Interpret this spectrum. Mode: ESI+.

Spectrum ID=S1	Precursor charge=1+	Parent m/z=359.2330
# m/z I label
134.0595 5 C8H8NO+
148.0762 7 C9H10NO+
160.0766 4
161.0833 7 C10H11NO+•
162.0910 33 C10H12NO+
174.0914 4 C11H12NO+
189.0794 3
206.1057 7 C11H14N2O2+•
207.1148 4
208.0955 3
272.2003 11 C18H26NO+ (C3H5NO2 lost)
288.1956 3 C18H26NO2+ (C3H5NO lost)
300.1953 6 C19H26NO2+ (C2H5NO lost)
314.2096 7 C20H28NO2+ (CH3NO lost)
341.2213 3 C21H29N2O2+ (H2O lost)
342.2149 4
344.2167 5
359.2324 100 precursor
$$$$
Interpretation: Ion C21H31N2O3+, likely [M+H]+ of C21H30N2O3; structure open. Retention time: 362 s.

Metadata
Source given for the study: food metagenome
Acquired on: maXis
Study design: Untargeted LC-MS/MS metabolomics of non-fermented liquid foods and beverages such as sauces, juices, milks and sodas, from the Global FoodOmics project. Samples are ethanol extracts of diverse food items, with blanks and a standard mix as controls.
Run details: method: C18 RP-UHPLC, positive mode, maXis Impact; extract: ethanol; material: Carrot_juice
Title: GFOP - Food - Plate8 normalLQ
Keywords: Global FoodOmics, GFOP, food, beverage, liquid, metabolome
